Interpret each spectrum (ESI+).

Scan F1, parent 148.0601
{"ions": [[69.034, 5, "C4H5O+ loss of CH5NO3"], [84.044, 100, "C4H6NO+ loss of CH2O2 + H2O"], [85.028, 6, "C4H5O2+ loss of CH5NO2"], [85.047, 6], [86.060, 14, "C4H8NO+ loss of CH2O3"], [91.054, 13], [93.070, 15], [102.055, 34, "C4H8NO2+ loss of CH2O2"], [103.054, 18], [105.033, 6], [105.070, 6], [107.049, 10], [107.085, 5], [119.085, 5], [120.044, 7], [121.028, 7], [121.065, 17], [130.050, 47, "C5H8NO3+ loss of H2O"], [130.086, 6], [130.097, 5], [131.048, 11], [148.060, 8, "C5H10NO4+ precursor"]]}
-> C5H10NO4+; most likely C5H9NO4 as [M+H]+. No structure assigned. (p = 0.97). Elutes at 0.3 min.
Possible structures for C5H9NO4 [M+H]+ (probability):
- glutamic acid, NC(CCC(=O)O)C(=O)O 24%
- not listed 76%

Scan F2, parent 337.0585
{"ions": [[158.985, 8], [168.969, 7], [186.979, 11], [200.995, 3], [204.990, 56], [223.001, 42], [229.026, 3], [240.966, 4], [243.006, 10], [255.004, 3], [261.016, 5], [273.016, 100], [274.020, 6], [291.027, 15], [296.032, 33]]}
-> No annotation. Elutes at 0.7 min.

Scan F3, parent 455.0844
{"ions": [[115.979, 4], [140.070, 22, "C7H10NO2+"], [155.080, 4], [158.985, 5], [168.969, 12], [174.022, 12], [186.980, 17, "C2HF2N2O6+"], [204.990, 97, "C2H3F2N2O7+"], [223.001, 69], [228.019, 7], [229.026, 4], [243.006, 16, "C5H5F2N2O7+"], [257.043, 5], [261.016, 5], [273.016, 100], [274.019, 5], [275.055, 5], [291.026, 14], [340.057, 4], [413.264, 13], [437.077, 23, "C15H11F2N8O6+ loss of H2O"], [455.084, 66, "C15H13F2N8O7+ precursor"]]}
-> Precursor ion composition C15H13F2N8O7+; no structure assigned. Elutes at 0.7 min.

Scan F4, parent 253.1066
{"ions": [[137.060, 3, "C8H9O2+"], [147.044, 4], [147.080, 7, "C10H11O+"], [151.039, 5], [152.070, 4], [161.096, 4, "C11H13O+ loss of C2H4O4"], [169.049, 4], [175.075, 78, "C11H11O2+ loss of C2H6O3"], [176.079, 4], [189.091, 24, "C12H13O2+ loss of CH2O2 + H2O"], [193.049, 8], [193.086, 26, "C11H13O3+ loss of C2H4O2"], [194.079, 3], [195.065, 19], [207.100, 3], [211.060, 25], [212.128, 6], [217.085, 19, "C13H13O3+ loss of 2 H2O"], [235.096, 100, "C13H15O4+ loss of H2O"], [236.100, 8], [253.106, 17, "C13H17O5+ precursor"]]}
-> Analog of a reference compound (CC1(O)CC(=O)OC2Cc3c(O)cc(O)cc3OC21); mass difference -13.9793, +H2 -O. Likely C13H16O5, observed as [M+H]+. The scaffold is a hypothesis. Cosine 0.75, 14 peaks. Elutes at 1.2 min.

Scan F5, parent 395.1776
{"ions": [[81.070, 3, "C6H9+"], [105.063, 3], [105.138, 3], [113.021, 31, "C3H6NaO3+"], [120.081, 4, "C8H10N+"], [151.072, 17, "C7H12NaO2+"], [197.081, 4, "C10H13O4+"], [198.112, 17, "C10H16NO3+"], [216.085, 4], [228.156, 3, "C10H23NNaO3+"], [246.133, 17, "C11H20NO5+"], [249.066, 5], [275.135, 15, "C13H20N2NaO3+"], [287.136, 34, "C14H20N2NaO3+"], [341.054, 3], [395.177, 100, "C17H28N2NaO7+ precursor"]]}
-> Ion formula C17H28N2NaO7+; adduct and structure open. Another ion of the same compound would help confirm this. (p = 0.96). Elutes at 2.3 min.

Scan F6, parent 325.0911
{"ions": [[62.060, 5], [191.082, 11], [205.049, 17, "C11H9O4+"], [219.065, 3], [229.049, 9, "C13H9O4+ loss of C2H8O4"], [231.028, 5, "C12H7O5+ loss of C3H10O3"], [243.064, 7, "C14H11O4+ loss of CH6O4"], [247.060, 23, "C13H11O5+ loss of C2H6O3"], [249.039, 26, "C12H9O6+ loss of C3H8O2"], [255.028, 7], [261.075, 5, "C14H13O5+ loss of CH2O2 + H2O"], [271.059, 49, "C15H11O5+ loss of 3 H2O"], [272.063, 4], [289.070, 100, "C15H13O6+ loss of 2 H2O"], [290.073, 9], [291.049, 29, "C14H11O7+ loss of CH6O"], [307.080, 82, "C15H15O7+ loss of H2O"], [308.083, 8], [309.060, 7, "C14H13O8+ loss of CH4"]]}
-> C15H17O8+; most likely C15H16O8 as [M+H]+. No structure assigned. (p = 0.95). Elutes at 2.6 min.

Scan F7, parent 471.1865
{"ions": [[118.065, 24, "C8H8N+"], [120.081, 6, "C8H10N+"], [136.075, 10, "C8H10NO+"], [146.060, 100, "C9H8NO+"], [147.063, 4], [165.054, 4, "C9H9O3+"], [175.086, 5, "C10H11N2O+"], [182.081, 6, "C9H12NO3+"], [203.067, 3], [203.082, 13], [308.124, 3]]}
-> C23H27N4O7+; most likely C23H26N4O7 as [M+H]+. No structure assigned. (p = 0.96). Elutes at 2.6 min.

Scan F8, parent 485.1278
{"ions": [[69.033, 20, "C4H5O+"], [83.049, 8, "C5H7O+"], [85.028, 7, "C4H5O2+"], [102.091, 12], [111.044, 22, "C6H7O2+"], [129.054, 15, "C6H9O3+"], [147.065, 10, "C6H11O4+"], [201.054, 4], [203.069, 5, "C12H11O3+"], [219.064, 7, "C12H11O4+"], [231.065, 100, "C13H11O4+"], [232.068, 7], [247.060, 21, "C13H11O5+"], [257.043, 7, "C14H9O5+"], [259.059, 32, "C14H11O5+"], [275.054, 24, "C14H11O6+"], [285.039, 8], [303.049, 22, "C15H11O7+"], [321.060, 4], [449.109, 4]]}
-> C21H25O13+; most likely C21H24O13 as [M+H]+. No structure assigned. (p = 0.93). Elutes at 2.6 min.

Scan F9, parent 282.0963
{"ions": [[55.054, 4], [57.070, 4, "C4H9+"], [69.070, 9, "C5H9+"], [81.070, 5, "C6H9+"], [83.085, 7, "C6H11+"], [95.085, 5, "C7H11+"], [97.101, 8, "C7H13+"], [109.101, 4], [120.081, 7], [121.084, 4], [203.070, 6, "C12H11O3+ loss of CH5NO3"], [205.049, 100, "C11H9O4+ loss of C2H7NO2"], [206.053, 7], [219.065, 8, "C12H11O4+ loss of CH5NO2"], [229.049, 13, "C13H9O4+ loss of 2 H2O + NH3"], [245.080, 6], [247.059, 28, "C13H11O5+ loss of H2O + NH3"], [258.091, 29], [259.095, 6], [260.087, 18], [265.070, 43, "C13H13O6+ loss of NH3"], [266.073, 4]]}
-> C13H16NO6+; most likely C13H12O6 as [M+NH4]+. No structure assigned. (p = 0.91). Elutes at 2.7 min.

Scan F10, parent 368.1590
{"ions": [[91.054, 4], [119.049, 5, "C8H7O+"], [130.065, 13, "C9H8N+"], [132.080, 7, "C9H10N+"], [136.075, 100, "C8H10NO+"], [137.079, 5], [144.080, 12, "C10H10N+"], [146.059, 4, "C9H8NO+"], [159.091, 31, "C10H11N2+"], [170.060, 7], [188.070, 43, "C11H10NO2+"], [191.082, 3], [205.097, 24, "C11H13N2O2+"], [260.107, 4], [323.055, 6], [323.137, 3], [324.058, 4], [351.133, 11], [368.159, 10, "C20H22N3O4+ precursor"]]}
-> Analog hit: H-phe-trp-oh | NC(Cc1ccccc1)C(=O)NC(Cc1c[nH]c2ccccc12)C(=O)O | [M+H]+ | delta +15.9949 | +O. So [M+H]+ of C20H21N3O4. Treat the relationship as a lead only. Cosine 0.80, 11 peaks. Elutes at 2.8 min.

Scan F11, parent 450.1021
{"ions": [[84.044, 35, "C4H6NO+"], [102.055, 7, "C4H8NO2+"], [130.050, 11, "C5H8NO3+"], [201.054, 4, "C12H9O3+"], [203.070, 7, "C12H11O3+"], [231.065, 100, "C13H11O4+"], [232.068, 9], [249.108, 5], [254.069, 7], [257.044, 7, "C14H9O5+"], [259.060, 52, "C14H11O5+"], [260.063, 6], [274.071, 8, "C14H12NO5+"], [275.054, 7, "C14H11O6+"], [282.064, 10], [285.039, 8, "C15H9O6+"], [312.086, 4, "C17H14NO5+"], [340.083, 5], [358.091, 5, "C18H16NO7+ loss of C2H4O4"], [366.061, 5, "C19H12NO7+ loss of CH8O4"], [386.085, 11, "C19H16NO8+ loss of CH2O2 + H2O"], [404.095, 4]]}
-> C20H20NO11+; most likely C20H19NO11 as [M+H]+. No structure assigned. Likely class: Carboxylic acids and derivatives. (p = 0.96). Elutes at 2.8 min.

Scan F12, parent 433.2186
{"ions": [[193.047, 7, "C8H10NaO4+"], [233.080, 5, "C13H13O4+"], [245.151, 17, "C14H22NaO2+"], [259.059, 2], [263.161, 50, "C14H24NaO3+"], [264.165, 5], [277.070, 3], [279.156, 2], [351.043, 2], [355.187, 2], [415.210, 9], [433.220, 100, "C22H34NaO7+ precursor"]]}
-> C22H34NaO7+; most likely C22H34O7 as [M+Na]+. No structure assigned. (p = 0.91). Elutes at 2.9 min.

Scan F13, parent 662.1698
{"ions": [[219.065, 16, "C12H11O4+"], [221.044, 8, "C11H9O5+"], [261.075, 3], [263.054, 76, "C13H11O6+"], [264.058, 5], [305.065, 100, "C15H13O7+"], [306.068, 9], [323.075, 59, "C15H15O8+"], [324.078, 6], [340.102, 17, "C15H18NO8+"]]}
-> C30H32NO16+; most likely C15H14O8 as [2M+NH4]+. No structure assigned. Another ion of the same compound would help confirm this. (p = 0.90). Elutes at 3.0 min.

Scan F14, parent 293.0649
{"ions": [[229.085, 6], [233.044, 46, "C12H9O5+ loss of C2H4O2"], [257.080, 25], [261.039, 100, "C13H9O6+ loss of CH4O"], [262.042, 8], [275.091, 7], [293.065, 5, "C14H13O7+ precursor"]]}
-> C14H13O7+; most likely C14H12O7 as [M+H]+. No structure assigned. (p = 0.91). Elutes at 3.0 min.

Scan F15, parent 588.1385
{"ions": [[97.028, 85, "C5H5O2+"], [118.086, 3], [136.062, 100, "C5H6N5+"], [164.056, 11, "C6H6N5O+"], [243.066, 4], [255.065, 12], [272.067, 16], [272.092, 22], [273.073, 8], [275.037, 17], [277.052, 3], [290.102, 10], [293.047, 3], [303.031, 11], [391.144, 11], [405.160, 20], [588.139, 4, "C23H20F2N9O8+ precursor"]]}
-> Best formula C23H19F2N9O8 as [M+H]+; not identified further. Elutes at 3.3 min.

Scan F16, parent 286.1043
{"ions": [[113.059, 13, "C6H9O2+"], [123.044, 3, "C7H7O2+"], [128.107, 2, "C7H14NO+"], [130.065, 5, "C9H8N+"], [135.078, 8, "C7H12NaO+"], [151.073, 3, "C7H12NaO2+"], [153.054, 2, "C8H9O3+"], [163.072, 14, "C8H12NaO2+"], [168.102, 5, "C9H14NO2+"], [181.083, 4, "C8H14NaO3+"], [189.091, 5, "C12H13O2+ loss of C2H4NNaO2"], [191.106, 4, "C12H15O2+ loss of C2H2NNaO2"], [192.026, 8, "C7H7NNaO4+ loss of C7H10"], [217.085, 3, "C13H13O3+ loss of CH4NNaO"], [219.065, 5, "C12H11O4+ loss of C2H6NNa"], [219.101, 4, "C13H15O3+ loss of CH2NNaO"], [221.117, 3, "C13H17O3+ loss of CNNaO"], [225.110, 3], [235.096, 3, "C13H15O4+ loss of CH2NNa"], [245.128, 2], [267.110, 5], [286.105, 100, "C14H17NNaO4+ precursor"]]}
-> C14H17NNaO4+; most likely C14H17NO4 as [M+Na]+. No structure assigned. (p = 0.96). Elutes at 3.3 min.

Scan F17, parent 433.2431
{"ions": [[58.065, 100, "C3H8N+"], [86.096, 7, "C5H12N+"], [114.091, 3], [120.065, 4, "C4H10NO3+"], [132.081, 35, "C9H10N+"], [134.096, 5, "C9H12N+"], [143.081, 4, "C6H11N2O2+"], [160.075, 4], [171.149, 28, "C9H19N2O+"], [188.070, 6, "C11H10NO2+"], [199.144, 18, "C10H19N2O2+"], [235.107, 60, "C12H15N2O3+"], [236.111, 4], [245.150, 4], [263.161, 10, "C14H21N3O2+•"], [279.156, 6], [301.154, 3], [348.191, 5, "C18H26N3O4+ loss of C4H7NO"], [358.212, 16, "C20H28N3O3+ loss of C2H5NO2"]]}
-> C22H33N4O5+; most likely C22H32N4O5 as [M+H]+. No structure assigned. (p = 0.92). Elutes at 3.6 min.

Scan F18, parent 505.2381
{"ions": [[84.081, 11, "C5H10N+"], [156.102, 4], [168.102, 22, "C9H14NO2+"], [170.117, 4, "C9H16NO2+"], [184.096, 9, "C9H14NO3+"], [239.175, 3], [267.170, 86, "C14H23N2O3+"], [268.173, 6], [295.164, 100, "C15H23N2O4+"], [296.168, 8], [313.175, 6, "C15H25N2O5+"], [323.159, 12, "C16H23N2O5+"], [341.170, 4], [505.238, 7, "C22H37N2O11+ precursor"]]}
-> Formula only (level 4): C22H36N2O11, [M+H]+. Elutes at 3.7 min.

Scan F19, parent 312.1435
{"ions": [[58.065, 38], [86.096, 10], [203.070, 9, "C12H11O3+"], [205.086, 34, "C12H13O3+"], [211.108, 12], [215.106, 14, "C14H15O2+ loss of CH7NO4"], [217.085, 18, "C13H13O3+ loss of C2H9NO3"], [231.065, 12, "C13H11O4+ loss of C2H11NO2"], [231.101, 17, "C14H15O3+ loss of CH7NO3"], [233.080, 13, "C13H13O4+ loss of C2H9NO2"], [241.085, 17, "C15H13O3+ loss of H9NO3"], [251.047, 9], [253.047, 11], [257.080, 14], [259.096, 56, "C15H15O4+ loss of 2 H2O + NH3"], [261.075, 12], [275.091, 25], [277.106, 27, "C15H17O5+ loss of H2O + NH3"], [279.086, 24], [293.065, 16], [295.036, 14], [295.117, 100, "C15H19O6+ loss of NH3"]]}
-> Ion formula C15H22NO6+; adduct and structure open. (p = 1.00). Elutes at 3.7 min.

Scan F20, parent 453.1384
{"ions": [[69.033, 7, "C4H5O+"], [86.096, 5], [201.091, 5, "C13H13O2+"], [213.091, 8, "C14H13O2+"], [215.070, 12, "C13H11O3+"], [229.086, 24, "C14H13O3+"], [231.101, 8, "C14H15O3+"], [239.070, 21, "C15H11O3+"], [249.123, 14], [257.080, 100, "C15H13O4+"], [258.084, 10], [261.182, 26], [275.091, 37, "C15H15O5+"], [293.102, 9, "C15H17O6+"], [303.063, 6], [305.172, 19], [331.059, 7], [391.209, 6], [417.187, 16], [421.222, 5], [435.197, 12], [435.241, 8]]}
-> Ion formula C21H25O11+; adduct and structure open. (p = 0.97). Elutes at 3.8 min.

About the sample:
Organism: Alternaria
MS platform: Q Exactive
Sample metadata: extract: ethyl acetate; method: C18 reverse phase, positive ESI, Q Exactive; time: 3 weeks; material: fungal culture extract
Dataset: Chemical and Genetic Fungal Diversity
Accession: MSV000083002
